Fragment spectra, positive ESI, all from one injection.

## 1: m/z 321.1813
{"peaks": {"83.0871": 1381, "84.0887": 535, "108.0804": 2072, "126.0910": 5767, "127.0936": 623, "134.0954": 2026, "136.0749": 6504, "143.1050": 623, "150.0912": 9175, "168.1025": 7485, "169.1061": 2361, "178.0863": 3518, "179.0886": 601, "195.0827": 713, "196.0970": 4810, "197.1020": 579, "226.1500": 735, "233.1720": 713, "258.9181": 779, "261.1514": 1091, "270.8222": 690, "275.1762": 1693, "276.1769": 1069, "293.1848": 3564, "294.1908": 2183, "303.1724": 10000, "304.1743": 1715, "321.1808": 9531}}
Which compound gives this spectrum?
Assigned ions: 303.1724 C17H23N2O3+, 196.0970 C10H14NO3+, 168.1025 C9H14NO2+, 150.0912 C9H12NO+, 136.0749 C8H10NO+, 126.0910 C7H12NO+. Ion C17H25N2O4+, likely [M+H]+ of C17H24N2O4; structure open. RT 3.5 min.

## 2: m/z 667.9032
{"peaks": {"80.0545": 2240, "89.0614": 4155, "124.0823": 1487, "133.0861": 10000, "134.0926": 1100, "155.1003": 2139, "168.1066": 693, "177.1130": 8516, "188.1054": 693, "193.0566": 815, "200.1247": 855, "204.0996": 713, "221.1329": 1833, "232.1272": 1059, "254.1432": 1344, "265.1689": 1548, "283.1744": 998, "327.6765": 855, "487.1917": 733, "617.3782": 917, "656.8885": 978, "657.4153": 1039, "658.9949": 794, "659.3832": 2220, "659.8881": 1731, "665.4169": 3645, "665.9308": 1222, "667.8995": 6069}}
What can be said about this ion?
Unknown. RT 3.7 min.

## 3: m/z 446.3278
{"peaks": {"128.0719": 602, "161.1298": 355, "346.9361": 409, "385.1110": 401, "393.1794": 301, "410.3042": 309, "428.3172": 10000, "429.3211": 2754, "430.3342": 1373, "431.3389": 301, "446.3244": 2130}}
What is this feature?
The ion is C27H44NO4+. Likely class: Steroids and steroid derivatives. RT 4.0 min.

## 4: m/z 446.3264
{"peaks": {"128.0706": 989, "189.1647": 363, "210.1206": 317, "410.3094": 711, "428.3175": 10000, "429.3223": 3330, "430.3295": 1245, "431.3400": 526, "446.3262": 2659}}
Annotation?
Assigned ions: 428.3175 C27H42NO3+, 128.0706 C6H10NO2+. The ion is C27H44NO4+. Likely class: Steroids and steroid derivatives. RT 4.0 min.

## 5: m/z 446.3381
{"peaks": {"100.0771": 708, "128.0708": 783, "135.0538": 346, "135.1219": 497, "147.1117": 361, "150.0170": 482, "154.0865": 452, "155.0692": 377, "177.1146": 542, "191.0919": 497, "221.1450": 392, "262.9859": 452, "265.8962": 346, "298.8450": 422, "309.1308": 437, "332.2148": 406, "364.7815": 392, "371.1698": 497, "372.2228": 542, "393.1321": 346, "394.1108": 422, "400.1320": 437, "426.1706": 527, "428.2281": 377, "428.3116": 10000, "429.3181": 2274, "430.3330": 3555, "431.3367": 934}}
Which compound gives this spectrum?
Not annotated. RT 4.0 min.

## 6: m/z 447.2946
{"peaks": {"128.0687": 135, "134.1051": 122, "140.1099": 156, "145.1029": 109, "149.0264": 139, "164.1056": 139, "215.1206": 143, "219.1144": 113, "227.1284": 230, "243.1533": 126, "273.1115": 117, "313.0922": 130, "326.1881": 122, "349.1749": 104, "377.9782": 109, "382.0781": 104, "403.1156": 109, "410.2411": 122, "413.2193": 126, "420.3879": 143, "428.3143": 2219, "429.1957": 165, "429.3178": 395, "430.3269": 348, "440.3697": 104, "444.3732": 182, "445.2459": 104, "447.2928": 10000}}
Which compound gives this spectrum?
Not annotated. RT 4.1 min.

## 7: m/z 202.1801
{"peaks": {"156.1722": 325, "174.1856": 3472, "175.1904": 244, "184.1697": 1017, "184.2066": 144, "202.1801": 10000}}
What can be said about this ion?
Assigned ions: 184.1697 C11H22NO+, 174.1856 C10H24NO+. Ion C11H24NO2+, likely [M+H]+ of C11H23NO2; structure open. RT 4.4 min.
Candidates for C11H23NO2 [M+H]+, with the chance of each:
CCCCCCCCN(C=O)CCO (in silico) (0.18)
other (0.82)

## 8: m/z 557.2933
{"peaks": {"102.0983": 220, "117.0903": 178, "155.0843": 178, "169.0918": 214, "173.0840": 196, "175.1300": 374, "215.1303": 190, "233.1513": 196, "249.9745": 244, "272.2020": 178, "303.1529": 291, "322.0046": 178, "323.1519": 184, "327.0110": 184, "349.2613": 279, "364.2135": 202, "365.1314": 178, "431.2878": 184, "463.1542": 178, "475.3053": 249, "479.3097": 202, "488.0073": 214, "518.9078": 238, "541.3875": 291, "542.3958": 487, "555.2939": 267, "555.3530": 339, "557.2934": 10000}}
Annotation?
No annotation. RT 4.8 min.

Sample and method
Sample origin: Homo sapiens
Acquired on: maXis
Study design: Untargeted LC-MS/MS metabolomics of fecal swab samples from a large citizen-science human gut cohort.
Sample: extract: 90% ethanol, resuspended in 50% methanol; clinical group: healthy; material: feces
Dataset: AmericanGut3K dataset
MassIVE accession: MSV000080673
